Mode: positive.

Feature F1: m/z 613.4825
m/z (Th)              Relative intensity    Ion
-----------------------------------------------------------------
613.4828              100                   C39H65O5+ precursor
81.0700               58                    C6H9+
95.0855               53                    C7H11+
93.0698               39                    C7H9+
109.1011              33                    C8H13+
107.0855              30                    C8H11+
119.0855              30                    C9H11+
79.0544               30                    C6H7+
133.1012              29                    C10H13+
121.1011              27                    C9H13+
Identity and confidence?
Ion C39H65O5+, likely [M+H]+ of C39H64O5; structure open. Likely class: Glycerolipids. It comes off at 787 s.

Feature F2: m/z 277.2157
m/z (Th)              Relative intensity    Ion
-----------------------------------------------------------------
277.2159              100                   C18H29O2+ precursor
93.0700               57                    C7H9+ (C11H20O2 lost)
79.0544               32                    C6H7+ (C12H22O2 lost)
107.0855              30                    C8H11+ (C10H18O2 lost)
81.0700               29                    C6H9+ (C12H20O2 lost)
121.1012              25                    C9H13+ (C9H16O2 lost)
95.0855               25                    C7H11+ (C11H18O2 lost)
135.1168              22                    C10H15+ (C8H14O2 lost)
91.0542               17                    C7H7+ (C11H22O2 lost)
149.1326              16                    C11H17+ (C7H12O2 lost)
Which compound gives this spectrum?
Ion formula C18H29O2+; adduct and structure open. It comes off at 777 s.

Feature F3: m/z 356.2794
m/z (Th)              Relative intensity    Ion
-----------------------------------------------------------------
125.0961              100                   C8H13O+
275.2002              31                    C18H27O2+ (C2H11NO2 lost)
81.0700               25                    C6H9+
95.0855               19                    C7H11+
151.1117              18                    C10H15O+
93.0699               16                    C7H9+
97.1011               16                    C7H13+
177.1273              15                    C12H17O+ (C8H21NO3 lost)
79.0544               15                    C6H7+
137.0961              12                    C9H13O+
Best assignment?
Ion formula C20H38NO4+; adduct and structure open. Likely class: Fatty Acyls. It comes off at 799 s.

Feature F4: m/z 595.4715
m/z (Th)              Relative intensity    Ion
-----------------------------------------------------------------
595.4720              100                   C39H63O4+ precursor
95.0855               31                    C7H11+
93.0698               31                    C7H9+
81.0700               29                    C6H9+
79.0544               21                    C6H7+
121.1011              19                    C9H13+
107.0855              19                    C8H11+
119.0855              17                    C9H11+
109.1011              16                    C8H13+
105.0698              15                    C8H9+
Which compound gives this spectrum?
Ion formula C39H63O4+; adduct and structure open. Likely class: Glycerolipids. It comes off at 791 s.

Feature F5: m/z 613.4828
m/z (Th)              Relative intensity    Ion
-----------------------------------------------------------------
613.4833              100                   C39H65O5+ precursor
81.0700               55                    C6H9+
95.0855               52                    C7H11+
93.0699               36                    C7H9+
109.1012              34                    C8H13+
107.0855              29                    C8H11+
121.1012              28                    C9H13+
119.0855              26                    C9H11+
133.1011              25                    C10H13+
105.0699              23                    C8H9+
Best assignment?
Ion C39H65O5+, likely [M+H]+ of C39H64O5; structure open. Likely class: Glycerolipids. It comes off at 805 s.

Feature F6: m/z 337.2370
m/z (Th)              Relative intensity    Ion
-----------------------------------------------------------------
291.1942              100                   C18H27O3+ (C2H6O lost)
179.1066              92                    C11H15O2+ (C9H18O2 lost)
165.0911              34                    C10H13O2+ (C10H20O2 lost)
193.1222              33                    C12H17O2+ (C8H16O2 lost)
109.1012              25                    C8H13+
263.2001              22                    C17H27O2+ (C3H6O2 lost)
337.2352              21                    C20H33O4+ precursor
107.0855              16                    C8H11+
79.0543               14                    C6H7+
99.0805               14                    C6H11O+
What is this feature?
Ion formula C20H33O4+; adduct and structure open. It comes off at 804 s.

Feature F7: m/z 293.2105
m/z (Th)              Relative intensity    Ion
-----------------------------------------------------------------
151.1117              100                   C10H15O+ (C8H14O2 lost)
293.2104              32                    C18H29O3+ precursor
95.0491               13                    C6H7O+ (C12H22O2 lost)
177.1275              11                    C12H17O+ (C6H12O2 lost)
81.0337               11                    C5H5O+
95.0855               9                     C7H11+ (C11H18O3 lost)
81.0700               9                     C6H9+
99.0804               8                     C6H11O+ (C12H18O2 lost)
71.0858               7                     C5H11+
275.1996              6                     C18H27O2+ (H2O lost)
What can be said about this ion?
Ion formula C18H29O3+; adduct and structure open. It comes off at 801 s.

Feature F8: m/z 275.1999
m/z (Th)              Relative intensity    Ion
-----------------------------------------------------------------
275.2002              100                   C18H27O2+ precursor
257.1900              30                    C18H25O+ (H2O lost)
105.0699              22                    C8H9+ (C10H18O2 lost)
177.1273              22                    C12H17O+ (C6H10O lost)
91.0542               22                    C7H7+ (C11H20O2 lost)
93.0699               21                    C7H9+ (C11H18O2 lost)
81.0700               20                    C6H9+ (C12H18O2 lost)
119.0855              20                    C9H11+ (C9H16O2 lost)
95.0855               18                    C7H11+ (C11H16O2 lost)
125.0960              17                    C8H13O+ (C10H14O lost)
What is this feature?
Ion formula C18H27O2+; adduct and structure open. Likely class: Fatty Acyls. Possibly formed in the source. It comes off at 799 s.

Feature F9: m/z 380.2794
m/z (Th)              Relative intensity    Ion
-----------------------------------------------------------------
334.2373              100                   C20H32NO3+ (C2H6O lost)
380.2798              68                    C22H38NO4+ precursor
125.0961              65                    C8H13O+
97.1012               64                    C7H13+
182.1539              34                    C11H20NO+ (C11H18O3 lost)
107.0855              32                    C8H11+
217.1436              27                    C11H21O4+ (C11H17N lost)
83.0856               21                    C6H11+
135.0803              20                    C9H11O+
362.2691              19                    C22H36NO3+ (H2O lost)
What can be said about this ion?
Ion C22H38NO4+, likely [M+H]+ of C22H37NO4; structure open. Likely class: Fatty Acyls. It comes off at 780 s.

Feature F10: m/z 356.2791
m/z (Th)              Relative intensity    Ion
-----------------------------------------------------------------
125.0961              100                   C8H13O+
275.2003              38                    C18H27O2+ (C2H11NO2 lost)
81.0699               25                    C6H9+
95.0854               24                    C7H11+
93.0699               18                    C7H9+
151.1117              17                    C10H15O+
293.2104              17                    C18H29O3+ (C2H9NO lost)
79.0544               16                    C6H7+
97.1011               16                    C7H13+
167.1067              16                    C10H15O2+ (C10H23NO2 lost)
What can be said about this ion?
Ion formula C20H38NO4+; adduct and structure open. Likely class: Fatty Acyls. It comes off at 787 s.

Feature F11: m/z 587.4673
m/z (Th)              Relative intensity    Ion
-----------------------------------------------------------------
311.2575              100
259.2052              77                    C18H27O+
333.2420              70
93.0699               69                    C7H9+
147.1167              65                    C11H15+
81.0700               65                    C6H9+
119.0855              63                    C9H11+
95.0855               62                    C7H11+
133.1012              62                    C10H13+
587.4722              61                    C37H63O5+ precursor
Identity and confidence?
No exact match. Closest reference: DG 36:6 ([M+H]+ 613.4827), shifted by -26.0157 (-C2H2). Likely C37H62O5, observed as [M+H]+. The scaffold is a hypothesis. It comes off at 784 s.

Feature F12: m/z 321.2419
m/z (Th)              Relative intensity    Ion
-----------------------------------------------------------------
321.2419              100                   C20H33O3+ precursor
293.2104              27                    C18H29O3+ (C2H4 lost)
275.2001              17                    C18H27O2+ (C2H6O lost)
151.1117              12                    C10H15O+ (C10H18O2 lost)
107.0854              10                    C8H11+
95.0491               10                    C6H7O+
95.0854               10                    C7H11+
125.0960              10                    C8H13O+ (C12H20O2 lost)
81.0700               9                     C6H9+
93.0699               8                     C7H9+
Identity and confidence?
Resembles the [M+H-H2O]+ spectrum of FA 18:3;O2 (m/z 293.2111); the precursor differs by +C2H4. Ion formula C20H33O3+. The formula is firmer than the structure. It comes off at 785 s.

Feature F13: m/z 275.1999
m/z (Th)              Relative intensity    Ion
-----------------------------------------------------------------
275.2001              100                   C18H27O2+ precursor
105.0699              21                    C8H9+ (C10H18O2 lost)
133.1012              17                    C10H13+ (C8H14O2 lost)
121.0648              15                    C8H9O+ (C10H18O lost)
91.0542               15                    C7H7+ (C11H20O2 lost)
119.0855              15                    C9H11+ (C9H16O2 lost)
93.0699               12                    C7H9+ (C11H18O2 lost)
257.1898              12                    C18H25O+ (H2O lost)
147.1167              12                    C11H15+ (C7H12O2 lost)
81.0700               11                    C6H9+ (C12H18O2 lost)
What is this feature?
Ion formula C18H27O2+; adduct and structure open. Possibly formed in the source. It comes off at 781 s.

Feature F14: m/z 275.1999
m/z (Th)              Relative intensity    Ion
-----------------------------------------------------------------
275.2000              100                   C18H27O2+ precursor
163.1116              31                    C11H15O+ (C7H12O lost)
105.0698              29                    C8H9+ (C10H18O2 lost)
121.0647              24                    C8H9O+ (C10H18O lost)
133.1011              19                    C10H13+ (C8H14O2 lost)
119.0855              19                    C9H11+ (C9H16O2 lost)
91.0541               17                    C7H7+ (C11H20O2 lost)
257.1896              17                    C18H25O+ (H2O lost)
93.0699               16                    C7H9+ (C11H18O2 lost)
147.1167              15                    C11H15+ (C7H12O2 lost)
What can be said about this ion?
Ion formula C18H27O2+; adduct and structure open. Possibly formed in the source. It comes off at 790 s.

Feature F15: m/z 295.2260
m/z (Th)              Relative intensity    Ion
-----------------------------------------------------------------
295.2257              100                   C18H31O3+ precursor
277.2158              94                    C18H29O2+ (H2O lost)
95.0855               36                    C7H11+
93.0699               35                    C7H9+
81.0700               31                    C6H9+
151.1117              27                    C10H15O+ (C8H16O2 lost)
137.0961              23                    C9H13O+ (C9H18O2 lost)
109.1012              23                    C8H13+ (C10H18O3 lost)
79.0544               23                    C6H7+
95.0491               20                    C6H7O+
Which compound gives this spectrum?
Ion formula C18H31O3+; adduct and structure open. It comes off at 780 s.

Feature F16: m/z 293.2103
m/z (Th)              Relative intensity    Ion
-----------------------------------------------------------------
293.2104              100                   C18H29O3+ precursor
81.0700               17                    C6H9+
95.0855               16                    C7H11+ (C11H18O3 lost)
151.1117              15                    C10H15O+ (C8H14O2 lost)
109.1011              9                     C8H13+ (C10H16O3 lost)
93.0699               6                     C7H9+
95.0491               5                     C6H7O+ (C12H22O2 lost)
123.1166              5                     C9H15+ (C9H14O3 lost)
79.0543               5                     C6H7+
107.0854              4                     C8H11+ (C10H18O3 lost)
Annotation?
Ion formula C18H29O3+; adduct and structure open. Likely class: Fatty Acyls. It comes off at 792 s.

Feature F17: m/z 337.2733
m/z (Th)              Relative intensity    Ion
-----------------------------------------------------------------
337.2733              100                   C21H37O3+ precursor
81.0700               89                    C6H9+
95.0855               82                    C7H11+
109.1012              40                    C8H13+
83.0856               32                    C6H11+
79.0544               23                    C6H7+
93.0699               23                    C7H9+
97.1012               18                    C7H13+
123.1168              17                    C9H15+
107.0855              16                    C8H11+
What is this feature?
Ion formula C21H37O3+; adduct and structure open. Possibly formed in the source. It comes off at 807 s.

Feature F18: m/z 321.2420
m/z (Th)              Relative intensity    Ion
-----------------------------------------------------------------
151.1118              100                   C10H15O+ (C10H18O2 lost)
275.2000              43                    C18H27O2+ (C2H6O lost)
321.2420              35                    C20H33O3+ precursor
95.0491               24                    C6H7O+
95.0855               20                    C7H11+
177.1274              19                    C12H17O+ (C8H16O2 lost)
99.0804               15                    C6H11O+
71.0858               14                    C5H11+
81.0336               14                    C5H5O+
93.0699               13                    C7H9+
Which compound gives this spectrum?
Ion C20H33O3+, likely [M+H]+ of C20H32O3; structure open. It comes off at 795 s.

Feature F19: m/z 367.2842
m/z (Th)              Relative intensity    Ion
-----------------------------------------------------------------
275.2000              100
81.0700               91                    C6H9+
95.0855               78                    C7H11+
109.1012              57                    C8H13+
293.2465              31
123.1167              29                    C9H15+
247.2053              28
163.1116              27                    C11H15O+
105.0698              25                    C8H9+
93.0698               24                    C7H9+
What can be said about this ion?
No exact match. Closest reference: FA 18:2;O3 ([M+H-H2O]+ 311.2217), shifted by +56.0626 (+C4H8). Ion formula C22H39O4+. Most simply C4H8 more (longer chain), position undetermined. The link is tentative. It comes off at 789 s.

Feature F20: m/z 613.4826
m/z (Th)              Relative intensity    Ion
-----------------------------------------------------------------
613.4828              100                   C39H65O5+ precursor
81.0700               64                    C6H9+
95.0855               60                    C7H11+
93.0699               37                    C7H9+
109.1012              35                    C8H13+
107.0854              30                    C8H11+
119.0855              28                    C9H11+
121.1012              28                    C9H13+
79.0544               28                    C6H7+
133.1011              27                    C10H13+
What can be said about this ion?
Ion C39H65O5+, likely [M+H]+ of C39H64O5; structure open. Likely class: Glycerolipids. It comes off at 796 s.

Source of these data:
Species: Solanum lycopersicum
Instrument: Q Exactive
Preparation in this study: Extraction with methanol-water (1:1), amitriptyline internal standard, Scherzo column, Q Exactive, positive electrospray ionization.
This injection: material: Roots; extract: methanol-water (1:1); method: Scherzo column, positive ESI, Q Exactive
Study: Tomato Endophyte Positive Mode
Repository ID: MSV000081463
